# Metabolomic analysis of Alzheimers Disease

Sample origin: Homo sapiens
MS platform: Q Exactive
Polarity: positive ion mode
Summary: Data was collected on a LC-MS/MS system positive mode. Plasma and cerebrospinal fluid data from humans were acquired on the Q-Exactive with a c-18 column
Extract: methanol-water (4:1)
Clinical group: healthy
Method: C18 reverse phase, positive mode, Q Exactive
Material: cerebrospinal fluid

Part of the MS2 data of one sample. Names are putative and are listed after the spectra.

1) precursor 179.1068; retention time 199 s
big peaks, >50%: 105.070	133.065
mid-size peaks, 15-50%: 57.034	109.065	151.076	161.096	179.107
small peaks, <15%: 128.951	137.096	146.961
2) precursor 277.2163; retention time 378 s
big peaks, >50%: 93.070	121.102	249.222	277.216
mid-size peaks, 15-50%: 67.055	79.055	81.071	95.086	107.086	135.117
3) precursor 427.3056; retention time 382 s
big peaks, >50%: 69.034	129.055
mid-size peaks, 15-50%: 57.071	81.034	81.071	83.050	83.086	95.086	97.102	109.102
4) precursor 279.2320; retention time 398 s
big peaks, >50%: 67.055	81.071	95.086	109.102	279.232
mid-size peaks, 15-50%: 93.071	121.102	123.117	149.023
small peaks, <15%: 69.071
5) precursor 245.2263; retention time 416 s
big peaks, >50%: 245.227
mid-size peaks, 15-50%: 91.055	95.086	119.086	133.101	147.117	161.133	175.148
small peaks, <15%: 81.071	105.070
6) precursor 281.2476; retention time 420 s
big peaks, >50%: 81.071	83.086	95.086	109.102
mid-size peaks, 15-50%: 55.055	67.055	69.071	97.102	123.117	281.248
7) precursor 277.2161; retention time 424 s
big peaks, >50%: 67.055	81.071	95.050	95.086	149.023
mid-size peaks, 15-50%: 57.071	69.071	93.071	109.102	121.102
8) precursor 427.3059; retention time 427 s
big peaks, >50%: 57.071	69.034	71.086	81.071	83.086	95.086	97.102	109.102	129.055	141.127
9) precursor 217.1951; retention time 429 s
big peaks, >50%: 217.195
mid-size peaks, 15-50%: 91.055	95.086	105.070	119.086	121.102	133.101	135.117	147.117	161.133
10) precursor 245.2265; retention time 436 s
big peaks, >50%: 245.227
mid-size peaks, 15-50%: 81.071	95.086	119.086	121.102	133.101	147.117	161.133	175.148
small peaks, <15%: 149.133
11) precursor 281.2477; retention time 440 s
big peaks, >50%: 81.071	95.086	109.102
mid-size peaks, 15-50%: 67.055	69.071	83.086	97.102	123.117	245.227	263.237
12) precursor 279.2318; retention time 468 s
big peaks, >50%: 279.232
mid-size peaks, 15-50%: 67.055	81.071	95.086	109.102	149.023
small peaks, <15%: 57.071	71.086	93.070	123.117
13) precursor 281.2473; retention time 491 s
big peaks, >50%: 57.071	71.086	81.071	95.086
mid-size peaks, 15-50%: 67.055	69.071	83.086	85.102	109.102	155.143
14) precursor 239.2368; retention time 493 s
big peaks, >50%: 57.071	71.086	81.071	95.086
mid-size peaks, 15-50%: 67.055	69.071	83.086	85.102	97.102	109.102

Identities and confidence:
1 (179.1068): C11H15O2+; most likely C11H14O2 as [M+H]+. No structure assigned.
Annotated peaks: 57.034 C3H5O+; 105.070 C8H9+ loss of C3H6O2; 109.065 C7H9O+ loss of C4H6O; 133.065 C9H9O+ loss of C2H6O; 137.096 C9H13O+ loss of C2H2O; 151.076 C9H11O2+ loss of C2H4; 161.096 C11H13O+ loss of H2O; 179.107 C11H15O2+ (precursor)
2 (277.2163): Composition C18H29O2+; not identified further.
Annotated peaks: 67.055 C5H7+; 79.055 C6H7+; 81.071 C6H9+; 93.070 C7H9+; 95.086 C7H11+; 107.086 C8H11+; 135.117 C10H15+; 249.222 C17H29O+ loss of CO; 277.216 C18H29O2+ (precursor)
3 (427.3056): Composition C24H43O6+; not identified further.
Annotated peaks: 57.071 C4H9+; 69.034 C4H5O+; 81.034 C5H5O+; 81.071 C6H9+; 83.050 C5H7O+; 83.086 C6H11+; 95.086 C7H11+; 97.102 C7H13+; 109.102 C8H13+; 129.055 C6H9O3+
Structure candidates, most likely first: CCCCCC=CCC=CCCCCCCCC(=O)OC(CO)C1OCC(O)C1O as [M+H]+: 0.09; CCCCCCC(O)CC=CCCCCCCCC(=O)OC(CO)C1OCC(O)C1O as [M+H-H2O]+: 0.04; none of these: 0.87
4 (279.2320): Composition C18H31O2+; not identified further.
Annotated peaks: 67.055 C5H7+; 69.071 C5H9+; 81.071 C6H9+; 93.071 C7H9+; 95.086 C7H11+; 109.102 C8H13+; 123.117 C9H15+; 279.232 C18H31O2+ (precursor)
5 (245.2263): Composition C18H29+; not identified further. Possibly formed in the source.
Annotated peaks: 81.071 C6H9+; 91.055 C7H7+; 95.086 C7H11+; 105.070 C8H9+; 119.086 C9H11+; 133.101 C10H13+; 147.117 C11H15+ loss of C7H14; 161.133 C12H17+ loss of C6H12; 175.148 C13H19+ loss of C5H10; 245.227 C18H29+ (precursor)
6 (281.2476): Composition C18H33O2+; not identified further.
Annotated peaks: 55.055 C4H7+; 67.055 C5H7+; 69.071 C5H9+; 81.071 C6H9+; 83.086 C6H11+; 95.086 C7H11+; 97.102 C7H13+; 109.102 C8H13+; 123.117 C9H15+; 281.248 C18H33O2+ (precursor)
7 (277.2161): Composition C18H29O2+; not identified further.
Annotated peaks: 57.071 C4H9+; 67.055 C5H7+; 69.071 C5H9+; 81.071 C6H9+; 93.071 C7H9+; 95.050 C6H7O+; 95.086 C7H11+; 109.102 C8H13+
8 (427.3059): Composition C24H43O6+; not identified further. Likely class: Fatty Acyls.
Annotated peaks: 57.071 C4H9+; 69.034 C4H5O+; 71.086 C5H11+; 81.071 C6H9+; 83.086 C6H11+; 95.086 C7H11+; 97.102 C7H13+; 109.102 C8H13+; 129.055 C6H9O3+; 141.127 C9H17O+
Structure candidates, most likely first: CCCCCC=CCC=CCCCCCCCC(=O)OC(CO)C1OCC(O)C1O as [M+H]+: 0.09; CCCCCCC(O)CC=CCCCCCCCC(=O)OC(CO)C1OCC(O)C1O as [M+H-H2O]+: 0.04; none of these: 0.87
9 (217.1951): Composition C16H25+; not identified further.
Annotated peaks: 91.055 C7H7+; 95.086 C7H11+; 105.070 C8H9+; 119.086 C9H11+ loss of C7H14; 133.101 C10H13+ loss of C6H12; 135.117 C10H15+ loss of C6H10; 147.117 C11H15+ loss of C5H10; 161.133 C12H17+ loss of C4H8; 217.195 C16H25+ (precursor)
10 (245.2265): Composition C18H29+; not identified further.
Annotated peaks: 81.071 C6H9+; 95.086 C7H11+; 119.086 C9H11+; 133.101 C10H13+; 147.117 C11H15+ loss of C7H14; 149.133 C11H17+ loss of C7H12; 161.133 C12H17+ loss of C6H12; 175.148 C13H19+ loss of C5H10; 245.227 C18H29+ (precursor)
11 (281.2477): Composition C18H33O2+; not identified further.
Annotated peaks: 67.055 C5H7+; 69.071 C5H9+; 81.071 C6H9+; 83.086 C6H11+; 95.086 C7H11+; 97.102 C7H13+; 109.102 C8H13+; 123.117 C9H15+; 245.227 C18H29+ loss of 2 H2O
12 (279.2318): Composition C18H31O2+; not identified further.
Annotated peaks: 57.071 C4H9+; 67.055 C5H7+; 71.086 C5H11+; 81.071 C6H9+; 93.070 C7H9+; 95.086 C7H11+; 109.102 C8H13+; 123.117 C9H15+; 279.232 C18H31O2+ (precursor)
13 (281.2473): Composition C18H33O2+; not identified further.
Annotated peaks: 57.071 C4H9+; 67.055 C5H7+; 69.071 C5H9+; 71.086 C5H11+; 81.071 C6H9+; 83.086 C6H11+; 85.102 C6H13+; 95.086 C7H11+; 109.102 C8H13+; 155.143 C10H19O+
Structure candidates for C18H34O3 [M+H-H2O]+, most likely first: 10-Oxooctadecanoic acid, CCCCCCCCC(=O)CCCCCCCCC(=O)O: 0.30; FA 18:1+1O, CCCCCCCCC1OC1CCCCCCCC(=O)O: 0.03; none of these: 0.67
14 (239.2368): Composition C16H31O+; not identified further.
Annotated peaks: 57.071 C4H9+; 67.055 C5H7+; 69.071 C5H9+; 71.086 C5H11+; 81.071 C6H9+; 83.086 C6H11+; 85.102 C6H13+; 95.086 C7H11+; 97.102 C7H13+; 109.102 C8H13+
